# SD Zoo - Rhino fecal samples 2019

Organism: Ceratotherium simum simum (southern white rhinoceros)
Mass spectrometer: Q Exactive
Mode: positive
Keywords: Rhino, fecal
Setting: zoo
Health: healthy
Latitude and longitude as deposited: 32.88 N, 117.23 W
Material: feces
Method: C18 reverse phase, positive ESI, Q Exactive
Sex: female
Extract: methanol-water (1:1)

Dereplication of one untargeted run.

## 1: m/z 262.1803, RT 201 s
- tall: 176.1436 [C12H18N+] / 262.1806 [precursor]
- medium: 87.0442 [C4H7O2+]
- short: 151.0752 / 173.1310 / 177.1471 / 245.1535 [C16H21O2+]
Assignment: Ion formula C16H24NO2+; adduct and structure open.

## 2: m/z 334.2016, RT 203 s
- tall: 230.1541 [C15H20NO+] / 334.2013 [precursor]
- medium: 87.0442 [C4H7O2+] / 248.1647 [C15H22NO2+]
- short: 118.0649 [C8H8N+] / 202.1590 [C14H20N+] / 231.1575 / 297.1032 / 298.1048 / 317.1746 [C19H25O4+]
Assignment: Ion formula C19H28NO4+; adduct and structure open.

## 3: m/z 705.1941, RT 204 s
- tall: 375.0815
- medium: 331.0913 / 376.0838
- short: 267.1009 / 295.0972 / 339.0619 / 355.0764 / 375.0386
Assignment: Not annotated.

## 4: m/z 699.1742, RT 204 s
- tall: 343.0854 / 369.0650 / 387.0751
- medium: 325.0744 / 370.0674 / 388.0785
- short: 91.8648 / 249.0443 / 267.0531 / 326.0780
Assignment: Not annotated.

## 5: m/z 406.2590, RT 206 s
- tall: 406.2596 [precursor]
- medium: 101.0599 [C5H9O2+] / 288.1957 [C18H26NO2+] / 306.2056 [C18H28NO3+]
- short: 77.9285 / 92.0803 / 277.1815 / 350.7305
Assignment: Ion formula C23H36NO5+; adduct and structure open.

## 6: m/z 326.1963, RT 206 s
- tall: 208.1331 [C12H18NO2+] / 290.1752 [C17H24NO3+] / 308.1860 [C17H26NO4+] / 326.1974 [precursor]
- medium: 100.0758 [C5H10NO+] / 110.0600 [C6H8NO+] / 192.1014 [C11H14NO2+] / 262.1807 [C16H24NO2+] / 272.1643 [C17H22NO2+] / 280.1908 [C16H26NO3+]
Assignment: Ion formula C17H28NO5+; adduct and structure open.

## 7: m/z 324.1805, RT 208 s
- tall: 59.0496 [C3H7O+] / 131.0704 [C6H11O3+] / 260.1646 [C16H22NO2+] / 288.1594 [C17H22NO3+] / 306.1705 [C17H24NO4+]
- medium: 100.0757 [C5H10NO+] / 103.0753 [C5H11O2+] / 161.0960 [C11H13O+] / 278.1750 [C16H24NO3+] / 324.1813 [precursor]
Assignment: Ion formula C17H26NO5+; adduct and structure open.

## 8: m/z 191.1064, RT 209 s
- tall: 145.1012 [C11H13+] / 163.1119 [C11H15O+] / 173.0963 [C12H13O+] / 191.1065 [precursor]
- medium: 93.0700 [C7H9+] / 107.0855 [C8H11+] / 119.0857 [C9H11+] / 121.1013 [C9H13+] / 131.0855 [C10H11+] / 135.1167 [C10H15+]
Assignment: Ion formula C12H15O2+; adduct and structure open.

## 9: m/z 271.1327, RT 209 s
- tall: 147.0804 [C10H11O+] / 161.0961 [C11H13O+] / 163.0755 [C10H11O2+] / 271.1324 [precursor]
- medium: 107.0492 [C7H7O+] / 123.0444 [C7H7O2+] / 133.0647 [C9H9O+] / 159.0808 [C11H11O+] / 177.0908 [C11H13O2+] / 252.1599
Assignment: Ion formula C17H19O3+; adduct and structure open.

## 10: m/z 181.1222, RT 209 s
- tall: 83.0493 [C5H7O+] / 93.0700 [C7H9+] / 111.0805 [C7H11O+] / 121.1011 [C9H13+] / 163.1117 [C11H15O+] / 181.1224 [precursor]
- medium: 55.0184 [C3H3O+] / 67.0546 [C5H7+] / 81.0701 [C6H9+] / 135.1168 [C10H15+]
Assignment: Ion formula C11H17O2+; adduct and structure open.

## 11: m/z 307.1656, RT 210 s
- tall: 122.0600 [C7H8NO+] / 138.0914 [C8H12NO+] / 150.0549 [C8H8NO2+] / 272.1283 [C16H18NO3+] / 289.1543 [C16H21N2O3+]
- medium: 97.0650 [C6H9O+] / 164.0708 [C9H10NO2+] / 230.1171 [C14H16NO2+] / 244.1343 / 290.1350
Assignment: Ion formula C16H23N2O4+; adduct and structure open.

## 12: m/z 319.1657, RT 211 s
- tall: 148.0757 [C9H10NO+] / 166.0863 [C9H12NO2+] / 194.0813 [C10H12NO3+]
- medium: 231.1485 [C14H19N2O+] / 273.1596 [C16H21N2O2+] / 301.1536
- short: 95.0857 [C7H11+] / 124.0757 [C7H10NO+] / 136.0760 [C8H10NO+] / 138.0915 [C8H12NO+]
Assignment: C17H23N2O4+; most likely C17H22N2O4 as [M+H]+. No structure assigned.

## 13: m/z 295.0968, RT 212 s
- tall: 267.1021 [C17H15O3+] / 295.0954 [precursor]
- medium: 221.0959 [C16H13O+] / 225.0905 [C15H13O2+] / 249.0913 [C17H13O2+]
- short: 81.0699 [C6H9+] / 102.0910 / 123.1168 / 253.0849 / 277.0848
Assignment: Ion formula C18H15O4+; adduct and structure open.

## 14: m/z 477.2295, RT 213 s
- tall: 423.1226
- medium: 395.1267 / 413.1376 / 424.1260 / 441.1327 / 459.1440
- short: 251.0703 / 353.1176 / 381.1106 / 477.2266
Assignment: No confident match or formula.

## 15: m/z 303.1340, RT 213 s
- tall: 257.1286 [C15H17N2O2+]
- medium: 229.1337 [C14H17N2O+] / 258.1335 / 285.1234 [C16H17N2O3+] / 303.1339 [precursor]
- short: 243.1131 / 259.1442
Assignment: C16H19N2O4+; most likely C16H18N2O4 as [M+H]+. No structure assigned.
Possible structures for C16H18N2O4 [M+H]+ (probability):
C=CC1=C(C)C(=CC2=C(C)C(CCC(=O)O)C(=O)N2)NC1=O 10%
CCC1=C(C)C(=O)NC1=CC1=NC(=O)C(CCC(=O)O)=C1C (in silico) 7%
not listed 83%

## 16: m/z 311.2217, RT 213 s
- tall: 125.0962 [C8H13O+]
- medium: 55.0184 [C3H3O+] / 81.0701 [C6H9+] / 83.0493 [C5H7O+] / 93.0701 [C7H9+] / 95.0855 [C7H11+] / 107.0856 [C8H11+] / 275.2004 [C18H27O2+] / 293.2109 [C18H29O3+] / 311.2219 [precursor]
Assignment: Ion formula C18H31O4+; adduct and structure open. Class: Fatty Acyls.

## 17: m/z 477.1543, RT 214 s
- tall: 423.1228 [C27H19O5+]
- medium: 395.1281 [C26H19O4+] / 413.1388 [C26H21O5+] / 424.1265 / 441.1336 [C27H21O6+] / 459.1444 [C27H23O7+]
- short: 251.0710 [C16H11O3+] / 353.1167 / 381.1119 [C25H17O4+] / 405.1143
Assignment: C27H25O8+; most likely C27H24O8 as [M+H]+. No structure assigned.

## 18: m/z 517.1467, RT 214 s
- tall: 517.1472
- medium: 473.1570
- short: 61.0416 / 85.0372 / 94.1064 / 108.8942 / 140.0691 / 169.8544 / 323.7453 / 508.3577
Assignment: No confident match or formula.

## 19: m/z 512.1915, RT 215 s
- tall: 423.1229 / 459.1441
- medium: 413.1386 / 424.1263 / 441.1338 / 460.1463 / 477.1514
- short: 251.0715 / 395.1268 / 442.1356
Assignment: No annotation.

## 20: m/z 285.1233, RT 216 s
- tall: 243.1132 [C14H15N2O2+] / 257.1286 [C15H17N2O2+] / 285.1238 [precursor]
- short: 212.1070 [C14H14NO+] / 214.1237 [C14H16NO+] / 215.0819 [C12H11N2O2+] / 215.1181 [C13H15N2O+] / 228.0895 [C13H12N2O2+•] / 229.0972 [C13H13N2O2+] / 229.1333 [C14H17N2O+]
Assignment: Ion formula C16H17N2O3+; adduct and structure open.
